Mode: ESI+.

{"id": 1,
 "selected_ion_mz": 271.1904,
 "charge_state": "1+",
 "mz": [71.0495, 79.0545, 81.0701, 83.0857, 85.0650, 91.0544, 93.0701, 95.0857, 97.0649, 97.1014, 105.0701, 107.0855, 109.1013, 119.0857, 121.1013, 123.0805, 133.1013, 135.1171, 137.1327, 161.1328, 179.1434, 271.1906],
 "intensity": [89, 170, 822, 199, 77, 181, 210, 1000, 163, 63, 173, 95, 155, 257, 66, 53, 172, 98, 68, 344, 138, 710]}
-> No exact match. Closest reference: MG 18:2 ([M+H]+ 355.2843), shifted by -84.0939 (-C6H12). Ion C15H27O4+, neutral C15H26O4. The link is tentative. Elutes at 9.6 min.
Peak assignments: 271.1906 C15H27O4+ precursor; 179.1434 C12H19O+ loss of C3H8O3; 161.1328 C12H17+; 137.1327 C10H17+; 135.1171 C10H15+; 133.1013 C10H13+; 121.1013 C9H13+; 119.0857 C9H11+; 109.1013 C8H13+; 107.0855 C8H11+; 105.0701 C8H9+; 97.1014 C7H13+; 97.0649 C6H9O+; 95.0857 C7H11+; 93.0701 C7H9+; 91.0544 C7H7+; 83.0857 C6H11+; 81.0701 C6H9+; 79.0545 C6H7+

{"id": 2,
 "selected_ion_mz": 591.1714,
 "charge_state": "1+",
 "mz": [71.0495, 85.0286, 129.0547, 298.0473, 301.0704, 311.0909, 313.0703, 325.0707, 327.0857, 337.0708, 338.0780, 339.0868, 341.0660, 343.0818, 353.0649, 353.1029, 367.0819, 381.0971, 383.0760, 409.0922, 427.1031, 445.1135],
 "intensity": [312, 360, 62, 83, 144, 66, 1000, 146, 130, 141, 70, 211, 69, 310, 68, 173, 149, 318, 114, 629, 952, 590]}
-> Level 3: related to the [M+H]+ ion of a known compound, CC1OC(c2c(O)cc3oc(-c4ccc(O)cc4)cc(=O)c3c2O)C(OC2OC(C)C(O)C(O)C2O)C(O)C1=O, with +CH2O (+30.0106 Da). Formula C28H30O14, [M+H]+. The scaffold is a hypothesis. Elutes at 9.1 min.
Peak assignments: 445.1135 C22H21O10+; 427.1031 C22H19O9+; 409.0922 C22H17O8+; 383.0760 C20H15O8+; 381.0971 C21H17O7+; 353.1029 C20H17O6+; 353.0649 C19H13O7+; 343.0818 C18H15O7+; 341.0660 C18H13O7+; 339.0868 C19H15O6+; 337.0708 C19H13O6+; 327.0857 C18H15O6+; 325.0707 C18H13O6+; 313.0703 C17H13O6+; 311.0909 C18H15O5+; 301.0704 C16H13O6+; 129.0547 C6H9O3+; 85.0286 C4H5O2+; 71.0495 C4H7O+

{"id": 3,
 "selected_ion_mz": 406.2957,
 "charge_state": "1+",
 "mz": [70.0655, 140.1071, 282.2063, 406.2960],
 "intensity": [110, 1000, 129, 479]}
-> The ion is C24H40NO4+. Estimated probability 0.95. Elutes at 9.6 min.
Peak assignments: 406.2960 C24H40NO4+ precursor; 282.2063 C16H28NO3+; 140.1071 C8H14NO+; 70.0655 C4H8N+

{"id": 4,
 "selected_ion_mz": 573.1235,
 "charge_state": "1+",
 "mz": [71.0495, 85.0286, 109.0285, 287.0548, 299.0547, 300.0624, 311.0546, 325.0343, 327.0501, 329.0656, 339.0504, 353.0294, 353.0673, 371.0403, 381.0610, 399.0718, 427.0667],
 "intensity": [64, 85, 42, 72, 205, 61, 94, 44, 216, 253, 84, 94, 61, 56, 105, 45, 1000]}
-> Ion C27H25O14+, likely [M+H]+ of C27H24O14; structure open. Likely class: Flavonoids. Estimated probability 0.96. Elutes at 9.2 min.
Peak assignments: 427.0667 C21H15O10+; 399.0718 C20H15O9+; 381.0610 C20H13O8+; 371.0403 C18H11O9+; 353.0673 C19H13O7+; 339.0504 C18H11O7+; 329.0656 C17H13O7+; 327.0501 C17H11O7+; 325.0343 C17H9O7+; 311.0546 C17H11O6+; 299.0547 C16H11O6+; 287.0548 C15H11O6+; 109.0285 C6H5O2+; 85.0286 C4H5O2+; 71.0495 C4H7O+

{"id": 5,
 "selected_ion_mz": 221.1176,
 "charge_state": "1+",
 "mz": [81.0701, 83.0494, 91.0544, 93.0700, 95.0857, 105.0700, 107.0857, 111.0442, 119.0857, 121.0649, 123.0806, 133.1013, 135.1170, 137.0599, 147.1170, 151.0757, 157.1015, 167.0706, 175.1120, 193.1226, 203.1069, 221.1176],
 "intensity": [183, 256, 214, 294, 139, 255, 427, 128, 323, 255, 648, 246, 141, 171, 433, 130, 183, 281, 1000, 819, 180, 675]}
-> The ion is C13H17O3+. Estimated probability 1.00. Elutes at 9.2 min.
Peak assignments: 221.1176 C13H17O3+ precursor; 203.1069 C13H15O2+ loss of H2O; 193.1226 C12H17O2+ loss of CO; 175.1120 C12H15O+ loss of CH2O2; 167.0706 C9H11O3+ loss of C4H6; 157.1015 C12H13+ loss of CH2O2 + H2O; 151.0757 C9H11O2+ loss of C4H6O; 147.1170 C11H15+ loss of C2H2O3; 137.0599 C8H9O2+ loss of C5H8O; 135.1170 C10H15+ loss of C3H2O3; 133.1013 C10H13+ loss of C3H4O3; 123.0806 C8H11O+ loss of C5H6O2; 121.0649 C8H9O+; 119.0857 C9H11+; 111.0442 C6H7O2+; 107.0857 C8H11+; 105.0700 C8H9+; 95.0857 C7H11+; 93.0700 C7H9+; 91.0544 C7H7+; 83.0494 C5H7O+; 81.0701 C6H9+

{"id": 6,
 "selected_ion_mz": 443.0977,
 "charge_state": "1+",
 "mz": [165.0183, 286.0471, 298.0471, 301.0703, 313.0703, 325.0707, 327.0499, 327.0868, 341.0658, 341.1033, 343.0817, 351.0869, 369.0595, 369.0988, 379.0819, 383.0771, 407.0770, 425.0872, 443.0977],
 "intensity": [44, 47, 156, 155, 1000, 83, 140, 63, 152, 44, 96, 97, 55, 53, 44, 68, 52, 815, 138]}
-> The ion is C22H19O10+. Estimated probability 1.00. Elutes at 9.2 min.
Peak assignments: 443.0977 C22H19O10+ precursor; 425.0872 C22H17O9+ loss of H2O; 407.0770 C22H15O8+ loss of 2 H2O; 383.0771 C20H15O8+ loss of C2H4O2; 379.0819 C21H15O7+ loss of CH2O2 + H2O; 369.0988 C20H17O7+ loss of C2H2O3; 369.0595 C19H13O8+ loss of C3H6O2; 351.0869 C20H15O6+ loss of C2H4O4; 343.0817 C18H15O7+; 341.1033 C19H17O6+; 341.0658 C18H13O7+; 327.0868 C18H15O6+; 327.0499 C17H11O7+; 325.0707 C18H13O6+; 313.0703 C17H13O6+; 301.0703 C16H13O6+; 298.0471 C16H10O6+•; 165.0183 C8H5O4+

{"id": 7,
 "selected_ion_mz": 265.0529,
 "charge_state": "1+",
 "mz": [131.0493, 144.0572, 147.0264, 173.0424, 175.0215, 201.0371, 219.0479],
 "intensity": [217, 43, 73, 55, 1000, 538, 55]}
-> Ion C13H13O4S+, likely [M+H]+ of C13H12O4S; structure open. Likely class: Naphthalenes. Estimated probability 1.00. Elutes at 9.1 min.
Peak assignments: 219.0479 C12H11O2S+ loss of CH2O2; 201.0371 C12H9OS+ loss of CH2O2 + H2O; 175.0215 C10H7OS+ loss of C3H6O3; 173.0424 C11H9S+ loss of C2H4O4; 147.0264 C9H7S+; 131.0493 C9H7O+

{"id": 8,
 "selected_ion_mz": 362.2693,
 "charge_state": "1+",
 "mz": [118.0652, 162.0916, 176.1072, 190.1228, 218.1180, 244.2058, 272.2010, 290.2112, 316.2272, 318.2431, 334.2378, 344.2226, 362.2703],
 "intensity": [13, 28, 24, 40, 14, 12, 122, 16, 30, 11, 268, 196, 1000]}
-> The ion is C22H36NO3+. Estimated probability 0.96. Elutes at 9.3 min.
Peak assignments: 362.2703 C22H36NO3+ precursor; 334.2378 C20H32NO3+ loss of C2H4; 318.2431 C20H32NO2+ loss of C2H4O; 316.2272 C20H30NO2+ loss of C2H6O; 290.2112 C18H28NO2+ loss of C4H8O; 272.2010 C18H26NO+ loss of C4H10O2; 244.2058 C17H26N+; 218.1180 C13H16NO2+; 190.1228 C12H16NO+; 176.1072 C11H14NO+; 162.0916 C10H12NO+; 118.0652 C8H8N+

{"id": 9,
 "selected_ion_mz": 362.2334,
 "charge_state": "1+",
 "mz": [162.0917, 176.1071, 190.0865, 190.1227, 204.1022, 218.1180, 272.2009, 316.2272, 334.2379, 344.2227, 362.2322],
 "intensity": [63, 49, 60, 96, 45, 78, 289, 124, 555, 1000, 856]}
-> The ion is C21H32NO4+. Estimated probability 1.00. Elutes at 9.3 min.
Peak assignments: 362.2322 C21H32NO4+ precursor; 344.2227 C21H30NO3+ loss of H2O; 334.2379 C20H32NO3+ loss of CO; 316.2272 C20H30NO2+ loss of CH2O2; 272.2009 C18H26NO+ loss of C3H6O3; 218.1180 C13H16NO2+; 204.1022 C12H14NO2+; 190.1227 C12H16NO+; 190.0865 C11H12NO2+; 176.1071 C11H14NO+; 162.0917 C10H12NO+

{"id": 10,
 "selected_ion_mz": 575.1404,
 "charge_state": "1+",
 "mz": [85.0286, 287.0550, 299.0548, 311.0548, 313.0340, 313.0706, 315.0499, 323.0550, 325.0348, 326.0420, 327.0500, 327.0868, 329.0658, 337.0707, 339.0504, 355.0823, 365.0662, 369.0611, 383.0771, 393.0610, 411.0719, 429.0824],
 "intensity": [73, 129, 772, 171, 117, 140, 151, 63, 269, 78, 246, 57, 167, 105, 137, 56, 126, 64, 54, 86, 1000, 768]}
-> Ion C27H27O14+, likely [M+H]+ of C27H26O14; structure open. Estimated probability 0.98. Elutes at 9.0 min.
Peak assignments: 429.0824 C21H17O10+; 411.0719 C21H15O9+; 393.0610 C21H13O8+; 383.0771 C20H15O8+; 369.0611 C19H13O8+; 365.0662 C20H13O7+; 355.0823 C19H15O7+; 339.0504 C18H11O7+; 337.0707 C19H13O6+; 329.0658 C17H13O7+; 327.0868 C18H15O6+; 327.0500 C17H11O7+; 325.0348 C17H9O7+; 323.0550 C18H11O6+; 315.0499 C16H11O7+; 313.0706 C17H13O6+; 313.0340 C16H9O7+; 311.0548 C17H11O6+; 299.0548 C16H11O6+; 287.0550 C15H11O6+; 85.0286 C4H5O2+

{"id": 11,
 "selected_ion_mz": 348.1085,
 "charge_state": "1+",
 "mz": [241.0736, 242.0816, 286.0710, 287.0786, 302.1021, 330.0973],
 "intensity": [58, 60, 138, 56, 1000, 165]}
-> Ion C17H18NO7+; neutral C17H17NO7, RDBE 10; structure open. Elutes at 9.4 min.
Peak assignments: 330.0973 C17H16NO6+ loss of H2O; 302.1021 C16H16NO5+ loss of CH2O2; 286.0710 C15H12NO5+ loss of C2H6O2; 242.0816 C14H12NO3+

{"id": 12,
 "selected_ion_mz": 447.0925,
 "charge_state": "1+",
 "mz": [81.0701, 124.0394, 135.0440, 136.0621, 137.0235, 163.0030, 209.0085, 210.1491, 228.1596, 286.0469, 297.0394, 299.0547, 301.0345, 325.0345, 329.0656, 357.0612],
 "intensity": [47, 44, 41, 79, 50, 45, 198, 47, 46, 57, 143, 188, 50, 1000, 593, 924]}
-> The ion is C21H19O11+. Likely class: Flavonoids. Estimated probability 0.99. Elutes at 9.6 min.
Peak assignments: 357.0612 C18H13O8+ loss of C3H6O3; 329.0656 C17H13O7+; 325.0345 C17H9O7+; 301.0345 C15H9O7+; 299.0547 C16H11O6+; 297.0394 C16H9O6+; 209.0085 C9H5O6+; 137.0235 C7H5O3+; 135.0440 C8H7O2+; 81.0701 C6H9+

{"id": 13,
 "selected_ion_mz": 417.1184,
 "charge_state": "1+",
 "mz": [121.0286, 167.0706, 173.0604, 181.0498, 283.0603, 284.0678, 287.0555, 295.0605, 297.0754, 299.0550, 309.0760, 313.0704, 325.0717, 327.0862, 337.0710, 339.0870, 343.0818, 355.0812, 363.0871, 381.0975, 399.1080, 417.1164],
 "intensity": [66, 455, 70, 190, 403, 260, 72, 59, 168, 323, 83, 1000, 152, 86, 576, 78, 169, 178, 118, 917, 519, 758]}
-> The ion is C21H21O9+. Estimated probability 1.00. Elutes at 9.3 min.
Peak assignments: 417.1164 C21H21O9+ precursor; 399.1080 C21H19O8+ loss of H2O; 381.0975 C21H17O7+ loss of 2 H2O; 363.0871 C21H15O6+ loss of 3 H2O; 355.0812 C19H15O7+ loss of C2H6O2; 343.0818 C18H15O7+ loss of C3H6O2; 339.0870 C19H15O6+ loss of C2H6O3; 337.0710 C19H13O6+ loss of C2H8O3; 327.0862 C18H15O6+ loss of C3H6O3; 325.0717 C18H13O6+ loss of C3H8O3; 313.0704 C17H13O6+; 309.0760 C18H13O5+; 299.0550 C16H11O6+; 297.0754 C17H13O5+; 295.0605 C17H11O5+; 287.0555 C15H11O6+; 284.0678 C16H12O5+•; 283.0603 C16H11O5+; 181.0498 C9H9O4+; 173.0604 C11H9O2+; 167.0706 C9H11O3+; 121.0286 C7H5O2+

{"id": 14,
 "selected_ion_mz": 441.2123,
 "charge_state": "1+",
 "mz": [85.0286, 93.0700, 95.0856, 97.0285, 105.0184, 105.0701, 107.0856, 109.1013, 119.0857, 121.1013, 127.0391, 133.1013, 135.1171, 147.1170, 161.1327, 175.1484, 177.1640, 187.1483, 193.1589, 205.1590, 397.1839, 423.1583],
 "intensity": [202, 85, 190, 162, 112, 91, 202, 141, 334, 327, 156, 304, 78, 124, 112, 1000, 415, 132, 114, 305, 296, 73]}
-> The ion is C22H33O9+. Estimated probability 0.97. Elutes at 9.5 min.
Peak assignments: 205.1590 C14H21O+; 193.1589 C13H21O+; 187.1483 C14H19+; 177.1640 C13H21+; 175.1484 C13H19+; 161.1327 C12H17+; 147.1170 C11H15+; 135.1171 C10H15+; 133.1013 C10H13+; 127.0391 C6H7O3+; 121.1013 C9H13+; 119.0857 C9H11+; 109.1013 C8H13+; 107.0856 C8H11+; 105.0701 C8H9+; 105.0184 C3H5O4+; 97.0285 C5H5O2+; 95.0856 C7H11+; 93.0700 C7H9+; 85.0286 C4H5O2+

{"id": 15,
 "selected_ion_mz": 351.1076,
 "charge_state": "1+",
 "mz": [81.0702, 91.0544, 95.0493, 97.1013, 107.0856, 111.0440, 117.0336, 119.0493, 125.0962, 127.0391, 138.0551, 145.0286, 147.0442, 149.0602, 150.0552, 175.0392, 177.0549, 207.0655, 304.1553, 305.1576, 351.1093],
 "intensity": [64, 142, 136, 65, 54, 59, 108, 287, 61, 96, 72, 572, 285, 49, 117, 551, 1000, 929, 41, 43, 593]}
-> The ion is C17H19O8+. Estimated probability 0.93. Elutes at 9.1 min.
Peak assignments: 351.1093 C17H19O8+ precursor; 207.0655 C11H11O4+; 177.0549 C10H9O3+; 175.0392 C10H7O3+; 149.0602 C9H9O2+; 147.0442 C9H7O2+; 145.0286 C9H5O2+; 127.0391 C6H7O3+; 125.0962 C8H13O+; 119.0493 C8H7O+; 117.0336 C8H5O+; 111.0440 C6H7O2+; 107.0856 C8H11+; 97.1013 C7H13+; 95.0493 C6H7O+; 91.0544 C7H7+; 81.0702 C6H9+

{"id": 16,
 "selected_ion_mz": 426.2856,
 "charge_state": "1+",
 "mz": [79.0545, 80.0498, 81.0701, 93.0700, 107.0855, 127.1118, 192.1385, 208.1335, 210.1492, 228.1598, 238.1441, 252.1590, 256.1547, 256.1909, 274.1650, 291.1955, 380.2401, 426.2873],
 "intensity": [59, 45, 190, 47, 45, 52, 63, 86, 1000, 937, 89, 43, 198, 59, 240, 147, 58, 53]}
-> The ion is C23H40NO6+. Estimated probability 0.97. Elutes at 9.6 min.
Peak assignments: 426.2873 C23H40NO6+ precursor; 291.1955 C18H27O3+; 274.1650 C13H24NO5+; 256.1909 C14H26NO3+; 256.1547 C13H22NO4+; 252.1590 C14H22NO3+; 238.1441 C13H20NO3+; 228.1598 C12H22NO3+; 210.1492 C12H20NO2+; 208.1335 C12H18NO2+; 192.1385 C12H18NO+; 127.1118 C8H15O+; 107.0855 C8H11+; 93.0700 C7H9+; 81.0701 C6H9+; 80.0498 C5H6N+; 79.0545 C6H7+

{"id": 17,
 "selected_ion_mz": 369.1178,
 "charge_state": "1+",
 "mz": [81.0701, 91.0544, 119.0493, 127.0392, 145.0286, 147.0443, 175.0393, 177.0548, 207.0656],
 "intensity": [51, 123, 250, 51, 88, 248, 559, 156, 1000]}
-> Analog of Sinapoyl malate (COc1cc(C=CC(=O)OC(CC(=O)O)C(=O)O)cc(OC)c1O); mass difference +28.0313, +C2H4. Likely C17H20O9, observed as [M+H]+. The formula is firmer than the structure. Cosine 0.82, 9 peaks. Elutes at 9.5 min.
Peak assignments: 207.0656 C11H11O4+; 177.0548 C10H9O3+; 175.0393 C10H7O3+; 147.0443 C9H7O2+; 119.0493 C8H7O+; 91.0544 C7H7+

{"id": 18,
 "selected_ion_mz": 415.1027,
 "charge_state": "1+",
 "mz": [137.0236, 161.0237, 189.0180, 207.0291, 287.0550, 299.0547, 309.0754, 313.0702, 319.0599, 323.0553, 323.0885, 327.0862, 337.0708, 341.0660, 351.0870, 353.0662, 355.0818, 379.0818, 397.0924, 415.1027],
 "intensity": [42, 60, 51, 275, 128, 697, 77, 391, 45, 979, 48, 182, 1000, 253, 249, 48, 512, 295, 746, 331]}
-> The ion is C21H19O9+. Estimated probability 1.00. Elutes at 9.7 min.
Peak assignments: 415.1027 C21H19O9+ precursor; 397.0924 C21H17O8+ loss of H2O; 379.0818 C21H15O7+ loss of 2 H2O; 355.0818 C19H15O7+ loss of C2H4O2; 353.0662 C19H13O7+ loss of C2H6O2; 351.0870 C20H15O6+ loss of CH2O2 + H2O; 341.0660 C18H13O7+ loss of C3H6O2; 337.0708 C19H13O6+ loss of C2H6O3; 327.0862 C18H15O6+ loss of C3H4O3; 323.0553 C18H11O6+ loss of C3H8O3; 319.0599 C19H11O5+ loss of C2H8O4; 313.0702 C17H13O6+; 309.0754 C18H13O5+; 299.0547 C16H11O6+; 287.0550 C15H11O6+; 207.0291 C10H7O5+; 161.0237 C9H5O3+; 137.0236 C7H5O3+

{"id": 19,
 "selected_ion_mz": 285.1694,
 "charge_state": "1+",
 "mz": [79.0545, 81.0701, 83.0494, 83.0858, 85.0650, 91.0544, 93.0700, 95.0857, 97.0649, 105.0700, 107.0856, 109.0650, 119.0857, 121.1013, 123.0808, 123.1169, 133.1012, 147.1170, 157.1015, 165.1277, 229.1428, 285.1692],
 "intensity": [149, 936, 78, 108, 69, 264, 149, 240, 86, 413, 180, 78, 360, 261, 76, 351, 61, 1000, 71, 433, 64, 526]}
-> Level 3: related to FA 12:2;O2, with +C3H4O (+56.0262 Da). Ion C15H25O5+, neutral C15H24O5. The scaffold is a hypothesis. Elutes at 9.5 min.
Peak assignments: 285.1692 C15H25O5+ precursor; 229.1428 C12H21O4+ loss of C3H4O; 165.1277 C11H17O+; 157.1015 C12H13+; 147.1170 C11H15+; 133.1012 C10H13+; 123.1169 C9H15+; 123.0808 C8H11O+; 121.1013 C9H13+; 119.0857 C9H11+; 109.0650 C7H9O+; 107.0856 C8H11+; 105.0700 C8H9+; 97.0649 C6H9O+; 95.0857 C7H11+; 93.0700 C7H9+; 91.0544 C7H7+; 85.0650 C5H9O+; 83.0858 C6H11+; 83.0494 C5H7O+; 81.0701 C6H9+; 79.0545 C6H7+

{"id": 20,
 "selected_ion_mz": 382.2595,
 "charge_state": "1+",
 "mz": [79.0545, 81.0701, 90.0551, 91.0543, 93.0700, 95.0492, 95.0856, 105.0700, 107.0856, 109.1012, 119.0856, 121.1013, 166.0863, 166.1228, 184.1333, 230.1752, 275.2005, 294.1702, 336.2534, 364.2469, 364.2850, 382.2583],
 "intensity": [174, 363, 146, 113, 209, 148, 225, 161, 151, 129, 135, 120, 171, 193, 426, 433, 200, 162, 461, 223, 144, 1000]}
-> Tentative composition C21H36NO5+. Estimated probability 0.78. Elutes at 9.5 min.
Peak assignments: 382.2583 C21H36NO5+ precursor; 336.2534 C20H34NO3+ loss of CH2O2; 294.1702 C16H24NO4+ loss of C5H12O; 275.2005 C18H27O2+; 230.1752 C12H24NO3+; 184.1333 C10H18NO2+; 166.1228 C10H16NO+; 166.0863 C9H12NO2+; 121.1013 C9H13+; 119.0856 C9H11+; 109.1012 C8H13+; 107.0856 C8H11+; 105.0700 C8H9+; 95.0856 C7H11+; 95.0492 C6H7O+; 93.0700 C7H9+; 91.0543 C7H7+; 90.0551 C3H8NO2+; 81.0701 C6H9+; 79.0545 C6H7+

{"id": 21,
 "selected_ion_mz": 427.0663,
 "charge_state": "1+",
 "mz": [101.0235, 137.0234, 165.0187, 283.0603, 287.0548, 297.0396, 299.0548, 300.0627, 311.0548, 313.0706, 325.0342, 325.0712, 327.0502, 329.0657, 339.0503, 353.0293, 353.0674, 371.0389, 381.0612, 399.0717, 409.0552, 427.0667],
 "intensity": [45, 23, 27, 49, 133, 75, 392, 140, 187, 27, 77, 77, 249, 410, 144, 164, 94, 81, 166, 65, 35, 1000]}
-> The ion is C21H15O10+. Estimated probability 1.00. Elutes at 9.2 min.
Peak assignments: 427.0667 C21H15O10+ precursor; 409.0552 C21H13O9+ loss of H2O; 399.0717 C20H15O9+ loss of CO; 381.0612 C20H13O8+ loss of CH2O2; 371.0389 C18H11O9+ loss of C3H4O; 353.0674 C19H13O7+ loss of C2H2O3; 339.0503 C18H11O7+ loss of C3H4O3; 329.0657 C17H13O7+ loss of C4H2O3; 327.0502 C17H11O7+; 325.0712 C18H13O6+; 325.0342 C17H9O7+; 313.0706 C17H13O6+; 311.0548 C17H11O6+; 300.0627 C16H12O6+•; 299.0548 C16H11O6+; 297.0396 C16H9O6+; 287.0548 C15H11O6+; 283.0603 C16H11O5+; 165.0187 C8H5O4+; 137.0234 C7H5O3+; 101.0235 C4H5O3+

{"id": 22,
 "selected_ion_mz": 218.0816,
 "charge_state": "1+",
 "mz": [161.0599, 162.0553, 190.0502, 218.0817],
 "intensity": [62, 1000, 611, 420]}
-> Ion C12H12NO3+, likely [M+H]+ of C12H11NO3; structure open. Estimated probability 0.99. Elutes at 9.2 min.
Candidates for C12H11NO3 [M+H]+, with the chance of each: 13% ethyl 4-oxo-1H-quinoline-2-carboxylate, CCOC(=O)c1cc(=O)c2ccccc2[nH]1; 87% none of these
Peak assignments: 218.0817 C12H12NO3+ precursor; 190.0502 C10H8NO3+ loss of C2H4; 162.0553 C9H8NO2+ loss of C3H4O; 161.0599 C10H9O2+ loss of C2H3NO

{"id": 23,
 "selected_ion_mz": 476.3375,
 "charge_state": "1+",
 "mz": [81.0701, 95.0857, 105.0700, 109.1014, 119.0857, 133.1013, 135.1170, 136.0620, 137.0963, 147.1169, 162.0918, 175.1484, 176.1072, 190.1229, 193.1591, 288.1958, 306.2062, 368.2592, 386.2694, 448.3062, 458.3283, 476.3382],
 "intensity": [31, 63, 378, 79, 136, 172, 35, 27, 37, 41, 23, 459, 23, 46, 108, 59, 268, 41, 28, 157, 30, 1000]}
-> Tentative composition C28H46NO5+. Estimated probability 0.78. Elutes at 9.4 min.
Peak assignments: 476.3382 C28H46NO5+ precursor; 458.3283 C28H44NO4+ loss of H2O; 448.3062 C26H42NO5+ loss of C2H4; 386.2694 C24H36NO3+ loss of C4H10O2; 306.2062 C18H28NO3+; 288.1958 C18H26NO2+; 193.1591 C13H21O+; 190.1229 C12H16NO+; 176.1072 C11H14NO+; 175.1484 C13H19+; 162.0918 C10H12NO+; 147.1169 C11H15+; 137.0963 C9H13O+; 135.1170 C10H15+; 133.1013 C10H13+; 119.0857 C9H11+; 109.1014 C8H13+; 105.0700 C8H9+; 95.0857 C7H11+; 81.0701 C6H9+

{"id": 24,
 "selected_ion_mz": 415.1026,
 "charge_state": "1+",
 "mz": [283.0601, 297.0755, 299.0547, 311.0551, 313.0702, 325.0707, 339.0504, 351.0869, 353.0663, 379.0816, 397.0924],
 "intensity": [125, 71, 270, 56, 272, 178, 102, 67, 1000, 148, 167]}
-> The ion is C21H19O9+. Likely class: Flavonoids. Estimated probability 1.00. Elutes at 9.1 min.
Peak assignments: 397.0924 C21H17O8+ loss of H2O; 379.0816 C21H15O7+ loss of 2 H2O; 353.0663 C19H13O7+ loss of C2H6O2; 351.0869 C20H15O6+ loss of CH2O2 + H2O; 339.0504 C18H11O7+ loss of C3H8O2; 325.0707 C18H13O6+ loss of C3H6O3; 313.0702 C17H13O6+; 311.0551 C17H11O6+; 299.0547 C16H11O6+; 297.0755 C17H13O5+; 283.0601 C16H11O5+

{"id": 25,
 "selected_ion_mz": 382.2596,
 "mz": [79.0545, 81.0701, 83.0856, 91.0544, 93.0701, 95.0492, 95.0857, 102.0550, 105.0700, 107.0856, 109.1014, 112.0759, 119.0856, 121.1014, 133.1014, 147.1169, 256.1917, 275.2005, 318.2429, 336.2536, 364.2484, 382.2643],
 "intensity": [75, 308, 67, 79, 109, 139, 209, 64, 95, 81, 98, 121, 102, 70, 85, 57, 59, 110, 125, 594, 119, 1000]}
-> Unassigned. Elutes at 9.6 min.

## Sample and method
Study organism: Solanum lycopersicum
MS platform: Q Exactive
Study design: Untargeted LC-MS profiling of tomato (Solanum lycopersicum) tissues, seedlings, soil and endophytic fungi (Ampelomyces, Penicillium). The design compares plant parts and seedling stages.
Extract: methanol-water (1:1)
Method: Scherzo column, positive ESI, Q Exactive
Title: Tomato Endophyte Positive Mode
Keywords: Tomato, Endophyte
